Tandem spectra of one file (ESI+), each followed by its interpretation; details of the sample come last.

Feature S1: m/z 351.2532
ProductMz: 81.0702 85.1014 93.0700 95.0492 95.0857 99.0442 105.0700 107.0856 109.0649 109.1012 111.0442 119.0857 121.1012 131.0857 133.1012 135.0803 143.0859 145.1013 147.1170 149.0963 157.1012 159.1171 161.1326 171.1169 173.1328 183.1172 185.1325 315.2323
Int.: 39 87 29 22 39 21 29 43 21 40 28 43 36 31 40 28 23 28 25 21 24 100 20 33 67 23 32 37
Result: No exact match. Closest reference: Verrucarol, CC1=CC2OC3CC(O)C(C)(C2(CO)CC1)C31CO1 ([M+H]+ 267.1591), shifted by +84.0939 (+C6H12). Likely C21H34O4, observed as [M+H]+. Treat the relationship as a lead only. RT = 602 s.
Peak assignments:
- 81.0702: C6H9+
- 93.0700: C7H9+
- 95.0492: C6H7O+
- 95.0857: C7H11+
- 105.0700: C8H9+
- 107.0856: C8H11+
- 109.0649: C7H9O+
- 109.1012: C8H13+
- 119.0857: C9H11+
- 131.0857: C10H11+
- 135.0803: C9H11O+
- 143.0859: C11H11+
- 147.1170: C11H15+
- 157.1012: C12H13+
- 159.1171: C12H15+
- 161.1326: C12H17+
- 171.1169: C13H15+
- 173.1328: C13H17+
- 183.1172: C14H15+
- 185.1325: C14H17+
- 315.2323: C21H31O2+ (loss of 2 H2O)

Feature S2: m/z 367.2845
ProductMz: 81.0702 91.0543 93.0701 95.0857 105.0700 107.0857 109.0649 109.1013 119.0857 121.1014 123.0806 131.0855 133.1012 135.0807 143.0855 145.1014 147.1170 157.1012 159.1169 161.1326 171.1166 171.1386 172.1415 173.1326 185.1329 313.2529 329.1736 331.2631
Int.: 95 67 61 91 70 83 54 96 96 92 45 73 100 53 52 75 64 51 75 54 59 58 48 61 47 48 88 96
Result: No annotation. RT = 602 s

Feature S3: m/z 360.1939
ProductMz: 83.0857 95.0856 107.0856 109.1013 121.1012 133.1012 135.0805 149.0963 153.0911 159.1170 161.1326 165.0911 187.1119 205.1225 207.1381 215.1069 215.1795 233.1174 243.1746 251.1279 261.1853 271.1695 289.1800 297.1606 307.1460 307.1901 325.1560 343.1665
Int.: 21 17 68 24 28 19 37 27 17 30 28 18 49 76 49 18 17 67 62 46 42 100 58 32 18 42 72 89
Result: Ion formula C18H31ClNO4+; adduct and structure open. (p = 0.91). RT = 597 s.
Peak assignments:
- 83.0857: C6H11+
- 95.0856: C7H11+
- 107.0856: C8H11+
- 109.1013: C8H13+
- 135.0805: C9H11O+
- 149.0963: C10H13O+
- 153.0911: C9H13O2+
- 159.1170: C12H15+
- 161.1326: C12H17+
- 165.0911: C10H13O2+
- 187.1119: C13H15O+
- 207.1381: C13H19O2+
- 215.1795: C16H23+
- 243.1746: C17H23O+
- 261.1853: C17H25O2+ (loss of CH6ClNO2)
- 307.1460: C18H24ClO2+ (loss of 2 H2O + NH3)
- 325.1560: C18H26ClO3+ (loss of H2O + NH3)
- 343.1665: C18H28ClO4+ (loss of NH3)

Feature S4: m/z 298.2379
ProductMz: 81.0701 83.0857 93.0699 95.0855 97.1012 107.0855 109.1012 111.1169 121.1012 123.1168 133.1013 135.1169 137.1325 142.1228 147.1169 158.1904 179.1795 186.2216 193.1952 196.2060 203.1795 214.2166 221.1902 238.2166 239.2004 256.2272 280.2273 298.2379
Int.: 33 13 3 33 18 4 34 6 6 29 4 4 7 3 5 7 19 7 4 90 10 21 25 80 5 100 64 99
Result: Ion formula C17H32NO3+; adduct and structure open. (p = 1.00). RT = 599 s.
Peak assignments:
- 81.0701: C6H9+
- 83.0857: C6H11+
- 95.0855: C7H11+
- 97.1012: C7H13+
- 107.0855: C8H11+
- 109.1012: C8H13+
- 111.1169: C8H15+
- 123.1168: C9H15+
- 137.1325: C10H17+
- 147.1169: C11H15+
- 158.1904: C10H24N+
- 179.1795: C13H23+
- 186.2216: C12H28N+
- 196.2060: C13H26N+
- 203.1795: C15H23+ (loss of C2H9NO3)
- 214.2166: C13H28NO+ (loss of C4H4O2)
- 221.1902: C15H25O+ (loss of C2H7NO2)
- 238.2166: C15H28NO+ (loss of C2H4O2)
- 239.2004: C15H27O2+ (loss of C2H5NO)
- 256.2272: C15H30NO2+ (loss of C2H2O)
- 280.2273: C17H30NO2+ (loss of H2O)
- 298.2379: C17H32NO3+ (precursor)

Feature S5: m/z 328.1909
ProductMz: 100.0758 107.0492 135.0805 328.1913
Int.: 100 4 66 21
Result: Ion formula C20H26NO3+; adduct and structure open. (p = 1.00). RT = 600 s.
Peak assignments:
- 100.0758: C5H10NO+
- 135.0805: C9H11O+
- 328.1913: C20H26NO3+ (precursor)

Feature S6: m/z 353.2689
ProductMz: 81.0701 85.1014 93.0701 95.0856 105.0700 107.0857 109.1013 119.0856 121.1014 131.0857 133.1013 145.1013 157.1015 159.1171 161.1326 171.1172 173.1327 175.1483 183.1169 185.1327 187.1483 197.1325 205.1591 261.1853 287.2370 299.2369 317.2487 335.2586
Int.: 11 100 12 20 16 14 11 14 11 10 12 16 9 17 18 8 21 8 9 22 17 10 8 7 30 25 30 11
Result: Ion C21H37O4+, likely [M+H]+ of C21H36O4; structure open. (p = 0.87). RT = 580 s.
Peak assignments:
- 81.0701: C6H9+
- 85.1014: C6H13+
- 93.0701: C7H9+
- 95.0856: C7H11+
- 105.0700: C8H9+
- 107.0857: C8H11+
- 109.1013: C8H13+
- 119.0856: C9H11+
- 131.0857: C10H11+
- 157.1015: C12H13+
- 159.1171: C12H15+
- 161.1326: C12H17+
- 171.1172: C13H15+
- 173.1327: C13H17+
- 175.1483: C13H19+
- 183.1169: C14H15+
- 185.1327: C14H17+
- 187.1483: C14H19+
- 205.1591: C14H21O+
- 287.2370: C20H31O+ (loss of CH6O3)
- 299.2369: C21H31O+ (loss of 3 H2O)
- 317.2487: C21H33O2+ (loss of 2 H2O)
- 335.2586: C21H35O3+ (loss of H2O)

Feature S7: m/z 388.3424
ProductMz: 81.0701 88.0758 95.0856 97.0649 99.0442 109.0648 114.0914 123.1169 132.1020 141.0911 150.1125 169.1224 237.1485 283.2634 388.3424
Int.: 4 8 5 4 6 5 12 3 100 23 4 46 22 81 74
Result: Ion C22H46NO4+, likely [M+H]+ of C22H45NO4; structure open. Class: Fatty Acyls. (p = 0.95). RT = 596 s.
Chance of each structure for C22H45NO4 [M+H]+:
- 2-[bis(2-hydroxyethyl)amino]ethyl hexadecanoate, CCCCCCCCCCCCCCCC(=O)OCCN(CCO)CCO, p=0.43
- none of these, p=0.57
Peak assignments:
- 88.0758: C4H10NO+
- 95.0856: C7H11+
- 97.0649: C6H9O+
- 99.0442: C5H7O2+
- 109.0648: C7H9O+
- 114.0914: C6H12NO+
- 132.1020: C6H14NO2+
- 141.0911: C8H13O2+
- 169.1224: C10H17O2+
- 283.2634: C18H35O2+
- 388.3424: C22H46NO4+ (precursor)

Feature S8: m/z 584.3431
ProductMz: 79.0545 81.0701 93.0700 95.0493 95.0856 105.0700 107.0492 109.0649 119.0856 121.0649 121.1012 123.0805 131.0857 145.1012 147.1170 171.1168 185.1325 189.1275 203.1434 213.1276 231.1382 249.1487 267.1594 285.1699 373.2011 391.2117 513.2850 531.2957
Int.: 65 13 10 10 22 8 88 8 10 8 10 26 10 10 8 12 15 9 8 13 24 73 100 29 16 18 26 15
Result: Ion C30H50NO10+, likely [M+NH4]+ of C30H46O10; structure open. (p = 0.98). RT = 590 s.
Peak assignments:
- 79.0545: C6H7+
- 81.0701: C6H9+
- 93.0700: C7H9+
- 95.0493: C6H7O+
- 95.0856: C7H11+
- 105.0700: C8H9+
- 107.0492: C7H7O+
- 109.0649: C7H9O+
- 119.0856: C9H11+
- 121.0649: C8H9O+
- 123.0805: C8H11O+
- 131.0857: C10H11+
- 147.1170: C11H15+
- 171.1168: C13H15+
- 185.1325: C14H17+
- 189.1275: C13H17O+
- 203.1434: C14H19O+
- 213.1276: C15H17O+
- 231.1382: C15H19O2+
- 249.1487: C15H21O3+
- 267.1594: C15H23O4+
- 285.1699: C15H25O5+
- 391.2117: C22H31O6+
- 513.2850: C30H41O7+ (loss of H9NO3)
- 531.2957: C30H43O8+ (loss of 2 H2O + NH3)

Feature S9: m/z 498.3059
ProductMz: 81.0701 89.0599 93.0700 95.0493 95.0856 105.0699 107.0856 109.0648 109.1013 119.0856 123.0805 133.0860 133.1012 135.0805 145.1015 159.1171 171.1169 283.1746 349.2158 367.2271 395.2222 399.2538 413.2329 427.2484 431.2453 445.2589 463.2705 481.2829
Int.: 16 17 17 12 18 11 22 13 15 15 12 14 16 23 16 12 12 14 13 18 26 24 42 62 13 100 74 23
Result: Ion C26H44NO8+, likely [M+NH4]+ of C26H40O8; structure open. (p = 0.99). RT = 574 s.
Peak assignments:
- 81.0701: C6H9+
- 89.0599: C4H9O2+
- 93.0700: C7H9+
- 95.0493: C6H7O+
- 95.0856: C7H11+
- 105.0699: C8H9+
- 107.0856: C8H11+
- 109.0648: C7H9O+
- 109.1013: C8H13+
- 119.0856: C9H11+
- 123.0805: C8H11O+
- 135.0805: C9H11O+
- 159.1171: C12H15+
- 171.1169: C13H15+
- 283.1746: C12H27O7+
- 349.2158: C24H29O2+
- 367.2271: C24H31O3+
- 395.2222: C25H31O4+
- 399.2538: C25H35O4+ (loss of CH9NO4)
- 413.2329: C25H33O5+ (loss of CH11NO3)
- 427.2484: C26H35O5+ (loss of H9NO3)
- 445.2589: C26H37O6+ (loss of 2 H2O + NH3)
- 463.2705: C26H39O7+ (loss of H2O + NH3)

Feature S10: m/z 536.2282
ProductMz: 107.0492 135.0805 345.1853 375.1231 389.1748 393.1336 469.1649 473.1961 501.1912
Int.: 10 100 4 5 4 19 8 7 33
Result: Ion C30H34NO8+, likely [M+NH4]+ of C30H30O8; structure open. Class: Benzene and substituted derivatives. (p = 0.93). RT = 596 s.
Peak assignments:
- 107.0492: C7H7O+
- 135.0805: C9H11O+
- 375.1231: C23H19O5+
- 393.1336: C23H21O6+
- 469.1649: C29H25O6+ (loss of CH9NO2)
- 473.1961: C29H29O6+ (loss of CH5NO2)
- 501.1912: C30H29O7+ (loss of H2O + NH3)

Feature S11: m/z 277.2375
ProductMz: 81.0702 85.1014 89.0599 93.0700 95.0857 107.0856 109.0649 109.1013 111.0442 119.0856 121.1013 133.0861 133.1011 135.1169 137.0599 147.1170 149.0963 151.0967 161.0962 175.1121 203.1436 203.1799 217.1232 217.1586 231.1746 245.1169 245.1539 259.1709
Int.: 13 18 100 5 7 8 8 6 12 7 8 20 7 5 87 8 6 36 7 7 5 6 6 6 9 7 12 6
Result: Ion C15H33O4+, likely [M+H]+ of C15H32O4; structure open. (p = 0.99). RT = 595 s.
Chance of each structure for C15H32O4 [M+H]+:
- 2-[2-(2-nonoxyethoxy)ethoxy]ethanol, CCCCCCCCCOCCOCCOCCO, p=0.44
- none of these, p=0.56
Peak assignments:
- 81.0702: C6H9+
- 85.1014: C6H13+
- 93.0700: C7H9+
- 95.0857: C7H11+
- 107.0856: C8H11+
- 109.0649: C7H9O+
- 109.1013: C8H13+
- 119.0856: C9H11+
- 135.1169: C10H15+
- 147.1170: C11H15+
- 151.0967: C6H15O4+

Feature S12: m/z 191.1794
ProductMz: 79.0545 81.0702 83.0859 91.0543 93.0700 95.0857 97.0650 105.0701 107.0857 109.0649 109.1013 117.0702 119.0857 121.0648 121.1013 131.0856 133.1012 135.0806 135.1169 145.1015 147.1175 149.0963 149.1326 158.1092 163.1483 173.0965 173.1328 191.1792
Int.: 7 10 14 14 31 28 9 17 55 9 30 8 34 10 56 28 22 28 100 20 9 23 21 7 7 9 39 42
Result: Ion formula C14H23+; adduct and structure open. (p = 1.00). RT = 575 s.
Peak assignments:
- 79.0545: C6H7+
- 81.0702: C6H9+
- 83.0859: C6H11+
- 91.0543: C7H7+
- 93.0700: C7H9+ (loss of C7H14)
- 95.0857: C7H11+ (loss of C7H12)
- 105.0701: C8H9+ (loss of C6H14)
- 107.0857: C8H11+ (loss of C6H12)
- 109.1013: C8H13+ (loss of C6H10)
- 119.0857: C9H11+ (loss of C5H12)
- 135.1169: C10H15+ (loss of C4H8)
- 147.1175: C11H15+ (loss of C3H8)
- 149.1326: C11H17+ (loss of C3H6)
- 163.1483: C12H19+ (loss of C2H4)
- 191.1792: C14H23+ (precursor)

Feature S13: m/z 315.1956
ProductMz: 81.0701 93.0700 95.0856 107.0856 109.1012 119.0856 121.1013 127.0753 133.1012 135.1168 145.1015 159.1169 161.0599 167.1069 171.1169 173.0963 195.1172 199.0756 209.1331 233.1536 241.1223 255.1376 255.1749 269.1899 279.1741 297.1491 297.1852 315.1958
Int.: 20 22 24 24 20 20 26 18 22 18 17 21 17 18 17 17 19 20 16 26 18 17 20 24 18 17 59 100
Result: Ion formula C20H27O3+; adduct and structure open. (p = 1.00). RT = 582 s.
Peak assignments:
- 81.0701: C6H9+
- 93.0700: C7H9+
- 95.0856: C7H11+
- 107.0856: C8H11+
- 109.1012: C8H13+
- 119.0856: C9H11+
- 127.0753: C7H11O2+
- 135.1168: C10H15+
- 159.1169: C12H15+
- 161.0599: C10H9O2+
- 167.1069: C10H15O2+
- 171.1169: C13H15+
- 173.0963: C12H13O+
- 195.1172: C15H15+
- 199.0756: C13H11O2+
- 209.1331: C16H17+
- 233.1536: C15H21O2+ (loss of C5H6O)
- 241.1223: C16H17O2+ (loss of C4H10O)
- 255.1376: C17H19O2+ (loss of C3H8O)
- 255.1749: C18H23O+ (loss of C2H4O2)
- 269.1899: C19H25O+ (loss of CH2O2)
- 279.1741: C20H23O+ (loss of 2 H2O)
- 297.1852: C20H25O2+ (loss of H2O)
- 315.1958: C20H27O3+ (precursor)

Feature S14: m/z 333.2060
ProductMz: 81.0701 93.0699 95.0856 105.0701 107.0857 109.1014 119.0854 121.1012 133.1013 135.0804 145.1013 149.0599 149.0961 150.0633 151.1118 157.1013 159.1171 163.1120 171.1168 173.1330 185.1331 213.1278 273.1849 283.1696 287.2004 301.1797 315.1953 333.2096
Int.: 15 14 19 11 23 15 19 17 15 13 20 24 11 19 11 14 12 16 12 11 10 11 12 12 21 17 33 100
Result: Unassigned. RT = 593 s

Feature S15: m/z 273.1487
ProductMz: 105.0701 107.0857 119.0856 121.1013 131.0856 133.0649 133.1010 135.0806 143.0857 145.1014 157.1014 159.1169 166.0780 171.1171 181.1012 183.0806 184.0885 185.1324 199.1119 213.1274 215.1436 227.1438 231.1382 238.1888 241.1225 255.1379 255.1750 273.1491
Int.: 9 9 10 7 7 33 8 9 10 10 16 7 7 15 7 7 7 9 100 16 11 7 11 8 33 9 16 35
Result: Ion formula C17H21O3+; adduct and structure open. (p = 0.99). RT = 575 s.
Peak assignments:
- 105.0701: C8H9+
- 107.0857: C8H11+
- 119.0856: C9H11+
- 131.0856: C10H11+
- 133.0649: C9H9O+
- 135.0806: C9H11O+
- 143.0857: C11H11+
- 157.1014: C12H13+
- 159.1169: C12H15+
- 171.1171: C13H15+
- 181.1012: C14H13+ (loss of C3H8O3)
- 183.0806: C13H11O+ (loss of C4H10O2)
- 185.1324: C14H17+ (loss of C3H4O3)
- 199.1119: C14H15O+ (loss of C3H6O2)
- 213.1274: C15H17O+ (loss of C2H4O2)
- 215.1436: C15H19O+ (loss of C2H2O2)
- 227.1438: C16H19O+ (loss of CH2O2)
- 231.1382: C15H19O2+ (loss of C2H2O)
- 241.1225: C16H17O2+ (loss of CH4O)
- 255.1379: C17H19O2+ (loss of H2O)
- 273.1491: C17H21O3+ (precursor)

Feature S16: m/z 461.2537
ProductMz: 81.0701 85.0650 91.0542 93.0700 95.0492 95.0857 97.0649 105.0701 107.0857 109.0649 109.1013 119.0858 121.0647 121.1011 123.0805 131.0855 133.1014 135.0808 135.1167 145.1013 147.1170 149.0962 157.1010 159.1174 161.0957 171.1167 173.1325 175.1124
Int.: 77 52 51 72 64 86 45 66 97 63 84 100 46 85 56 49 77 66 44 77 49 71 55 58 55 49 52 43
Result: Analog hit: Atranone B | COC1=C(C(C)C)C2CC=C(C)C3OC(C)(O)C4C(=O)OC(=C(C)CCC2(C)OC1=O)C34 | [M+H]+ | delta +14.0157 | +CH2. Likely C26H36O7, observed as [M+H]+. The link is tentative. RT = 586 s.
Peak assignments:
- 81.0701: C6H9+
- 91.0542: C7H7+
- 93.0700: C7H9+
- 95.0492: C6H7O+
- 95.0857: C7H11+
- 97.0649: C6H9O+
- 105.0701: C8H9+
- 107.0857: C8H11+
- 109.0649: C7H9O+
- 109.1013: C8H13+
- 119.0858: C9H11+
- 121.0647: C8H9O+
- 123.0805: C8H11O+
- 131.0855: C10H11+
- 135.0808: C9H11O+
- 135.1167: C10H15+
- 147.1170: C11H15+
- 149.0962: C10H13O+
- 157.1010: C12H13+
- 159.1174: C12H15+
- 161.0957: C11H13O+
- 171.1167: C13H15+
- 173.1325: C13H17+
- 175.1124: C12H15O+

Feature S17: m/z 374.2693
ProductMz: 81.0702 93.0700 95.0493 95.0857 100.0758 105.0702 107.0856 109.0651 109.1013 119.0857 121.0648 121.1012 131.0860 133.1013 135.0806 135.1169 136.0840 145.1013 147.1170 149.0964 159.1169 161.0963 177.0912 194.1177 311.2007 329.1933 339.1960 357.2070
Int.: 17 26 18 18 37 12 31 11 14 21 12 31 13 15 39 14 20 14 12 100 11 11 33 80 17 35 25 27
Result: Ion formula C23H36NO3+; adduct and structure open. (p = 0.99). RT = 599 s.
Peak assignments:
- 81.0702: C6H9+
- 93.0700: C7H9+
- 95.0493: C6H7O+
- 95.0857: C7H11+
- 100.0758: C5H10NO+
- 105.0702: C8H9+
- 107.0856: C8H11+
- 109.0651: C7H9O+
- 109.1013: C8H13+
- 119.0857: C9H11+
- 121.0648: C8H9O+
- 131.0860: C10H11+
- 135.0806: C9H11O+
- 135.1169: C10H15+
- 147.1170: C11H15+
- 149.0964: C10H13O+
- 159.1169: C12H15+
- 161.0963: C11H13O+
- 177.0912: C11H13O2+
- 194.1177: C11H16NO2+
- 311.2007: C21H27O2+ (loss of C2H9NO)

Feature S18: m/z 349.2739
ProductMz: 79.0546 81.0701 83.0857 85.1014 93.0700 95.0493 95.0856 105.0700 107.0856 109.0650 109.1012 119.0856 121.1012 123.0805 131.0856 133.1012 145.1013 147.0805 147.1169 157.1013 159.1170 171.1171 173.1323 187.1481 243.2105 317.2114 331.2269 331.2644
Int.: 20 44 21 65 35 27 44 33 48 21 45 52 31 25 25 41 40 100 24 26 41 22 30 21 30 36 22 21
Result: Ion formula C22H37O3+; adduct and structure open. (p = 1.00). RT = 606 s.
Peak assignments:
- 79.0546: C6H7+
- 81.0701: C6H9+
- 83.0857: C6H11+
- 85.1014: C6H13+
- 93.0700: C7H9+
- 95.0493: C6H7O+
- 95.0856: C7H11+
- 105.0700: C8H9+
- 107.0856: C8H11+
- 109.0650: C7H9O+
- 109.1012: C8H13+
- 119.0856: C9H11+
- 123.0805: C8H11O+
- 131.0856: C10H11+
- 147.0805: C10H11O+
- 147.1169: C11H15+
- 157.1013: C12H13+
- 159.1170: C12H15+
- 171.1171: C13H15+
- 173.1323: C13H17+
- 187.1481: C14H19+
- 243.2105: C18H27+
- 331.2644: C22H35O2+ (loss of H2O)

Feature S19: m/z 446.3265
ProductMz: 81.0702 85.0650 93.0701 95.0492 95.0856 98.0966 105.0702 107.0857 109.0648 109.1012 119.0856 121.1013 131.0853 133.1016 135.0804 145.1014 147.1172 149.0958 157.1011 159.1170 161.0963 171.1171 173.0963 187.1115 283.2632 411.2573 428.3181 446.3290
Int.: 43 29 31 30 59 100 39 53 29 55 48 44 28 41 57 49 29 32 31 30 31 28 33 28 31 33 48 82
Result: Ion formula C27H44NO4+; adduct and structure open. (p = 0.99). RT = 598 s.
Peak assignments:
- 81.0702: C6H9+
- 85.0650: C5H9O+
- 93.0701: C7H9+
- 95.0492: C6H7O+
- 95.0856: C7H11+
- 98.0966: C6H12N+
- 105.0702: C8H9+
- 107.0857: C8H11+
- 109.0648: C7H9O+
- 109.1012: C8H13+
- 119.0856: C9H11+
- 131.0853: C10H11+
- 135.0804: C9H11O+
- 147.1172: C11H15+
- 149.0958: C10H13O+
- 157.1011: C12H13+
- 159.1170: C12H15+
- 161.0963: C11H13O+
- 171.1171: C13H15+
- 173.0963: C12H13O+
- 187.1115: C13H15O+
- 283.2632: C18H35O2+
- 446.3290: C27H44NO4+ (precursor)

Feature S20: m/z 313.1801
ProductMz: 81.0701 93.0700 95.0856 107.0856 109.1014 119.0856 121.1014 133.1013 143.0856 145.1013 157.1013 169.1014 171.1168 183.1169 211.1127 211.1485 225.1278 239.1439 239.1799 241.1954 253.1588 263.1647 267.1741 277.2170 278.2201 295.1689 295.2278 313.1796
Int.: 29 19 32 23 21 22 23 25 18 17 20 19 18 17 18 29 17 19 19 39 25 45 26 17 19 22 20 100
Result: Ion formula C20H25O3+; adduct and structure open. (p = 0.99). RT = 590 s.
Peak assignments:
- 81.0701: C6H9+
- 93.0700: C7H9+
- 95.0856: C7H11+
- 107.0856: C8H11+
- 109.1014: C8H13+
- 119.0856: C9H11+
- 143.0856: C11H11+
- 157.1013: C12H13+
- 169.1014: C13H13+
- 171.1168: C13H15+
- 183.1169: C14H15+
- 211.1127: C15H15O+
- 211.1485: C16H19+
- 225.1278: C16H17O+ (loss of C4H8O2)
- 239.1439: C17H19O+ (loss of C3H6O2)
- 239.1799: C18H23+ (loss of C2H2O3)
- 241.1954: C18H25+ (loss of C2O3)
- 253.1588: C18H21O+ (loss of C2H4O2)
- 263.1647: C16H23O3+ (loss of C4H2)
- 267.1741: C19H23O+ (loss of CH2O2)
- 295.1689: C20H23O2+ (loss of H2O)
- 313.1796: C20H25O3+ (precursor)

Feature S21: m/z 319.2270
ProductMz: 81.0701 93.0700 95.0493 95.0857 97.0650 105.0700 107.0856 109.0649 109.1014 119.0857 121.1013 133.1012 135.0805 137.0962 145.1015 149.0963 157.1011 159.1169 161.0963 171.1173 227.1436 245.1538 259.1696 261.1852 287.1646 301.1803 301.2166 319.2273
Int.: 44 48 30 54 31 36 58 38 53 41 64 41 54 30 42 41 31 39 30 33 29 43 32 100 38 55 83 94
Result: Ion C20H31O3+, likely [M+H]+ of C20H30O3; structure open. (p = 0.83). RT = 592 s.
Peak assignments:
- 81.0701: C6H9+
- 93.0700: C7H9+
- 95.0493: C6H7O+
- 95.0857: C7H11+
- 97.0650: C6H9O+
- 105.0700: C8H9+
- 107.0856: C8H11+
- 109.0649: C7H9O+
- 109.1014: C8H13+
- 119.0857: C9H11+
- 135.0805: C9H11O+
- 137.0962: C9H13O+
- 149.0963: C10H13O+
- 157.1011: C12H13+
- 159.1169: C12H15+
- 161.0963: C11H13O+
- 171.1173: C13H15+
- 245.1538: C16H21O2+ (loss of C4H10O)
- 259.1696: C17H23O2+ (loss of C3H8O)
- 261.1852: C17H25O2+ (loss of C3H6O)
- 301.2166: C20H29O2+ (loss of H2O)
- 319.2273: C20H31O3+ (precursor)

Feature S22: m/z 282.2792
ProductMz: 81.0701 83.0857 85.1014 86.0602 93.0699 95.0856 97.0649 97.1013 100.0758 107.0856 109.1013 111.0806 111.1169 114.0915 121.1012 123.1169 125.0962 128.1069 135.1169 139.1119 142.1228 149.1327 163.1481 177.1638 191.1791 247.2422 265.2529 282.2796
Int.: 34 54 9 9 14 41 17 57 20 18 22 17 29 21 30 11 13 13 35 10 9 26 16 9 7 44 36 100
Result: Ion formula C18H36NO+; adduct and structure open. (p = 1.00). RT = 607 s.
Peak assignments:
- 81.0701: C6H9+
- 83.0857: C6H11+
- 85.1014: C6H13+
- 86.0602: C4H8NO+
- 93.0699: C7H9+
- 95.0856: C7H11+
- 97.0649: C6H9O+
- 97.1013: C7H13+
- 100.0758: C5H10NO+
- 107.0856: C8H11+
- 109.1013: C8H13+
- 111.0806: C7H11O+
- 111.1169: C8H15+
- 114.0915: C6H12NO+
- 123.1169: C9H15+
- 125.0962: C8H13O+
- 128.1069: C7H14NO+
- 135.1169: C10H15+
- 139.1119: C9H15O+
- 142.1228: C8H16NO+
- 149.1327: C11H17+
- 247.2422: C18H31+ (loss of H2O + NH3)
- 265.2529: C18H33O+ (loss of NH3)
- 282.2796: C18H36NO+ (precursor)

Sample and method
Source given for the study: Ocean Environmental Samples
Mass spectrometer: Q Exactive
This injection: method: Q Exactive
Data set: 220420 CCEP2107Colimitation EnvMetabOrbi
Tags: Ocean
Repository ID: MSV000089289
